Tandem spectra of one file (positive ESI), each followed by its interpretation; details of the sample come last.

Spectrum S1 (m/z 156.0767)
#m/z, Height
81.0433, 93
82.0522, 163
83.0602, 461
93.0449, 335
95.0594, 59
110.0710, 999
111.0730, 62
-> C6H9N3O2, seen as [M+H]+. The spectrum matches histidine, C(=O)(O)C(N)Cc1cnc[nH]1 (MSI level 2). (Organic acids and derivatives > Carboxylic acids and derivatives). Retention time: 0.4 min.
Assigned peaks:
83.0602 = C4H7N2+ from *Cc1cnc[nH]1
93.0449 = C5H5N2+ loss of CH5NO2
95.0594 = C5H7N2+ loss of CH3NO2
110.0710 = C5H8N3+ histidine immonium

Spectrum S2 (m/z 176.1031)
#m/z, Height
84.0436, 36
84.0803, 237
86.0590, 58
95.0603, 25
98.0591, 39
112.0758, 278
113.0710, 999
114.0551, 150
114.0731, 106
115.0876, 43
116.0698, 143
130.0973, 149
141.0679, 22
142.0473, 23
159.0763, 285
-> [M+H]+ of C6H13N3O3. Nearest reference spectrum Citrulline, C(N)(=O)NCCCC(N)C(=O)O; the fit is partial, so an isomer is as likely. (Organic acids and derivatives / Carboxylic acids and derivatives). Retention time: 0.5 min.
Assigned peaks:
86.0590 = C4H8NO+ loss of C2H6N2O2
113.0710 = C5H9N2O+ loss of CH5NO2
114.0551 = C5H8NO2+ loss of CH6N2O
116.0698 = C5H10NO2+ loss of CH4N2O
159.0763 = C6H11N2O3+ loss of NH3

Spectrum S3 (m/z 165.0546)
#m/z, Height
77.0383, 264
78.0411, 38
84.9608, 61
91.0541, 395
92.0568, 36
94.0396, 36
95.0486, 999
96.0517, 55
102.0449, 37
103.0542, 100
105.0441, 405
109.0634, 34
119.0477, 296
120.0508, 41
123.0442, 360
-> The ion is C9H9O3+. Retention time: 0.6 min.
Assigned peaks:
77.0383 = C6H5+ loss of C3H4O3
91.0541 = C7H7+ loss of C2H2O3
95.0486 = C6H7O+ loss of C3H2O2
103.0542 = C8H7+ loss of CH2O3

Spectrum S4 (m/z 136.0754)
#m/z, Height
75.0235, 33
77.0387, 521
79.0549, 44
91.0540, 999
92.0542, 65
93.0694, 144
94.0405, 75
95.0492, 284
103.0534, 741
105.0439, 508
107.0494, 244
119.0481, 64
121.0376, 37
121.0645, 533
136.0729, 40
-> The ion is C8H10NO+. May be an in-source fragment. Retention time: 0.6 min.
Assigned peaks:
77.0387 = C6H5+ loss of C2H5NO
79.0549 = C6H7+ loss of C2H3NO
91.0540 = C7H7+ loss of CH3NO
93.0694 = C7H9+ loss of HNCO
95.0492 = C6H7O+ loss of C2H3N
107.0494 = C7H7O+ loss of CH3N
119.0481 = C8H7O+ loss of NH3

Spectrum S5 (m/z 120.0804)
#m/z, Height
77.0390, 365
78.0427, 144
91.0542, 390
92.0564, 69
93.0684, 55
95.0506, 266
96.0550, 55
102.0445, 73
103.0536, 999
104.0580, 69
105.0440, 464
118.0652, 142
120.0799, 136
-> The ion is C8H10N+. Retention time: 0.9 min.
Assigned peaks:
77.0390 = C6H5+ loss of C2H5N
91.0542 = C7H7+ loss of CH3N
103.0536 = C8H7+ loss of NH3
120.0799 = C8H10N+ (precursor)

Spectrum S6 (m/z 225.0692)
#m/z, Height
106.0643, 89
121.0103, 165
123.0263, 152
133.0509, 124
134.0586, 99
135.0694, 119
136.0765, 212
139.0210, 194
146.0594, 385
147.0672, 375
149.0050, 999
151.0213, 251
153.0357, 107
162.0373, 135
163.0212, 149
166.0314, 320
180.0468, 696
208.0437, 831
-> Likely formula C10H12N2O2S ([M+H]+, ion C10H13N2O2S+). Retention time: 1.5 min.
Assigned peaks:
106.0643 = C7H8N+ loss of C3H5NO2S
121.0103 = C7H5S+ loss of C3H8N2O2
133.0509 = C8H7NO+•
139.0210 = C7H7OS+ loss of C3H6N2O
146.0594 = C9H8NO+ loss of CH5NOS
147.0672 = C9H9NO+•
149.0050 = C8H5OS+ loss of C2H8N2O
151.0213 = C8H7OS+ loss of C2H6N2O
153.0357 = C8H9OS+ loss of C2H4N2O
162.0373 = C9H8NS+ loss of CH5NO2
163.0212 = C9H7OS+ loss of CH6N2O
166.0314 = C8H8NOS+ loss of C2H5NO
180.0468 = C9H10NOS+ loss of CH3NO
Structure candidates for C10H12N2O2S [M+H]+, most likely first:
NCCc1cc(O)c2c(c1)SCC(=O)N2 (in silico) 0.06
NCCc1cc(O)c2c(c1)SC(=O)CN2 (in silico) 0.04
NCCc1ccc(O)c2c1SC(C=O)N2 0.03
NCCc1ccc(O)c2c1SCC(=O)N2 (in silico) 0.03
other 0.84

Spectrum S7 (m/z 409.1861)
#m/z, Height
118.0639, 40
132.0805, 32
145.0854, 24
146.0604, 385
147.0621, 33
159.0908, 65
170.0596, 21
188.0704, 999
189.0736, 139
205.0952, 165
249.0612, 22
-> The ion is C22H25N4O4+. Likely class: Indoles and derivatives. Retention time: 1.7 min.
Assigned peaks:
146.0604 = C9H8NO+
159.0908 = C10H11N2+
188.0704 = C11H10NO2+
Structure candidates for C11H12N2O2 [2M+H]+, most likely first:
Tryptophan, NC(Cc1c[nH]c2ccccc12)C(=O)O 0.30
other 0.70

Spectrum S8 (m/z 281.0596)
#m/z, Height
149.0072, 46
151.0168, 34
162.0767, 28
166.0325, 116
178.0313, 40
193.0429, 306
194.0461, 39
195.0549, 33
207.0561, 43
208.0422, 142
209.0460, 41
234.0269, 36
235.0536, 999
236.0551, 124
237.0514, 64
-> Likely formula C12H12N2O4S ([M+H]+, ion C12H13N2O4S+). Retention time: 2.9 min.
Assigned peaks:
166.0325 = C8H8NOS+ loss of C4H5NO3
178.0313 = C9H8NOS+ loss of C3H5NO3
193.0429 = C9H9N2OS+ loss of C3H4O3
208.0422 = C10H10NO2S+ loss of C2H3NO2
235.0536 = C11H11N2O2S+ loss of CH2O2

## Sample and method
Mass spectrometer: maXis
This injection: run type: standard; method: LC-MS/MS positive mode, maXis Q-ToF; material: synthetic N-acyl amide mixture from C18:0 fatty acid
Study: Synthetic mixtures of acyl amides
MassIVE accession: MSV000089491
